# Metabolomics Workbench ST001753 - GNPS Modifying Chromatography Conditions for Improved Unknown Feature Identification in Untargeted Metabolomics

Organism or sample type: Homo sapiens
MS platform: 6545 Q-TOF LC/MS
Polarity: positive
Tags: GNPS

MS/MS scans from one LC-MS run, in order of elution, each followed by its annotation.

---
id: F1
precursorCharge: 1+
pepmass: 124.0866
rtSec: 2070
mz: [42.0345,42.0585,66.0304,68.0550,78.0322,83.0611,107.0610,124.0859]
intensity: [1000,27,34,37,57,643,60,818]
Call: The ion is C6H10N3+. Confidence 0.98.
Peaks: 124.0859: C6H10N3+ (precursor); 107.0610: C6H7N2+ loss of NH3; 83.0611: C4H7N2+ loss of C2H3N; 42.0345: C2H4N+ loss of C4H6N2

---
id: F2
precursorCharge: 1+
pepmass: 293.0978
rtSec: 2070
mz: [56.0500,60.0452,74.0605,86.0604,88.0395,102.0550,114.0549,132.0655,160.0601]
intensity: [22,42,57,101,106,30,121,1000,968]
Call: Level 2: EDTA | C10H16N2O8 | [M+H]+ | O=C(O)CN(CCN(CC(=O)O)CC(=O)O)CC(=O)O.
Peaks: 160.0601: C6H10NO4+ from *CCN(CC(=O)O)CC(=O)O; 132.0655: C5H10NO3+; 114.0549: C5H8NO2+; 102.0550: C4H8NO2+; 88.0395: C3H6NO2+; 86.0604: C4H8NO+; 74.0605: C3H8NO+; 60.0452: C2H6NO+; 56.0500: C3H6N+

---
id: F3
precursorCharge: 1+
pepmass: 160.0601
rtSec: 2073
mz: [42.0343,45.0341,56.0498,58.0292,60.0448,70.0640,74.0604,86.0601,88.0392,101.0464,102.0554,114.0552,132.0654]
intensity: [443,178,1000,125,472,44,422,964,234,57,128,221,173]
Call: The ion is C6H10NO4+. Confidence 0.99. Possibly an in-source product of F2.
Peaks: 132.0654: C5H10NO3+ loss of CO; 114.0552: C5H8NO2+ loss of CH2O2; 102.0554: C4H8NO2+ loss of C2H2O2; 88.0392: C3H6NO2+ loss of C3H4O2; 86.0601: C4H8NO+ loss of C2H2O3; 74.0604: C3H8NO+ loss of C3H2O3; 70.0640: C4H8N+ loss of C2H2O4; 60.0448: C2H6NO+; 58.0292: C2H4NO+; 56.0498: C3H6N+; 45.0341: C2H5O+; 42.0343: C2H4N+

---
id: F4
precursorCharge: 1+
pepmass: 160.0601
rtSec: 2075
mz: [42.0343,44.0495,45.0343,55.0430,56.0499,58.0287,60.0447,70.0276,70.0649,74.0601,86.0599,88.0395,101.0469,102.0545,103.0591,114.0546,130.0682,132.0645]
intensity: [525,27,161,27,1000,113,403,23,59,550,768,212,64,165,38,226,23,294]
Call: The ion is C6H10NO4+. Confidence 0.99.
Peaks: 132.0645: C5H10NO3+ loss of CO; 114.0546: C5H8NO2+ loss of CH2O2; 102.0545: C4H8NO2+ loss of C2H2O2; 88.0395: C3H6NO2+ loss of C3H4O2; 86.0599: C4H8NO+ loss of C2H2O3; 74.0601: C3H8NO+ loss of C3H2O3; 70.0649: C4H8N+ loss of C2H2O4; 60.0447: C2H6NO+; 58.0287: C2H4NO+; 56.0499: C3H6N+; 45.0343: C2H5O+; 42.0343: C2H4N+

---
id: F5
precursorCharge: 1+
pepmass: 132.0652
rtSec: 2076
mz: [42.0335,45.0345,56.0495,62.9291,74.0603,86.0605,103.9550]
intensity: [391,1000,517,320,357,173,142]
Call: The ion is C5H10NO3+. Confidence 0.95.
Peaks: 86.0605: C4H8NO+ loss of CH2O2; 74.0603: C3H8NO+ loss of C2H2O2; 56.0495: C3H6N+ loss of C2H4O3; 45.0345: C2H5O+ loss of C3H5NO2; 42.0335: C2H4N+ loss of C3H6O3

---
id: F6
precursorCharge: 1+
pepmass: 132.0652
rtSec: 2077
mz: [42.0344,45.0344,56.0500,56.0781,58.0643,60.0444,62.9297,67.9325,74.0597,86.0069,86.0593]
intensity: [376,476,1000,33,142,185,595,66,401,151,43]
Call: The ion is C5H10NO3+. Confidence 0.95. May be an in-source fragment of F4.
Peaks: 86.0593: C4H8NO+ loss of CH2O2; 74.0597: C3H8NO+ loss of C2H2O2; 60.0444: C2H6NO+ loss of C3H4O2; 58.0643: C3H8N+ loss of C2H2O3; 56.0500: C3H6N+ loss of C2H4O3; 45.0344: C2H5O+ loss of C3H5NO2; 42.0344: C2H4N+ loss of C3H6O3

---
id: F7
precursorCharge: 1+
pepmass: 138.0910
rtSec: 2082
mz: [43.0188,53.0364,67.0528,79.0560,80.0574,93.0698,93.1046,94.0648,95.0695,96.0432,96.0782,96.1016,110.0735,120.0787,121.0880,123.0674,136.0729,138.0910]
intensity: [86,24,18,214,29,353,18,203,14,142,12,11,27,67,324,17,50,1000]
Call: The ion is C8H12NO+. Confidence 1.00.
Peaks: 138.0910: C8H12NO+ (precursor); 121.0880: C8H11N+•; 96.0432: C5H6NO+ loss of C3H6; 94.0648: C6H8N+ loss of C2H4O; 93.0698: C7H9+ loss of CH3NO; 43.0188: C2H3O+ loss of C6H9N

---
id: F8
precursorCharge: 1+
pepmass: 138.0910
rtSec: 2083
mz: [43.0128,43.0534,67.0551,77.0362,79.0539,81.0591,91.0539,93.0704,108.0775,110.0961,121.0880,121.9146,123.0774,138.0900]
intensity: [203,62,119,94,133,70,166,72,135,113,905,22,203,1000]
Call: Ion C8H12NO+, likely [M+H]+ of C8H11NO; structure open. Confidence 0.95.
Peaks: 138.0900: C8H12NO+ (precursor); 121.0880: C8H11N+•; 110.0961: C7H12N+ loss of CO; 93.0704: C7H9+ loss of CH3NO; 91.0539: C7H7+ loss of CH5NO; 79.0539: C6H7+ loss of C2H5NO; 67.0551: C5H7+ loss of C3H5NO; 43.0534: C3H7+ loss of C5H5NO
Possible structures for C8H11NO [M+H]+ (probability): 5-oxa-1-azatricyclo[5.2.1.04,10]dec-7-ene, C1=C2COC3CCN(C1)C23 19%; N-(4,4-dimethylcyclohexa-2,5-dien-1-ylidene)hydroxylamine, CC1(C)C=CC(=NO)C=C1 16%; ON=C1CCC2=C1CCC2 10%; not listed 55%
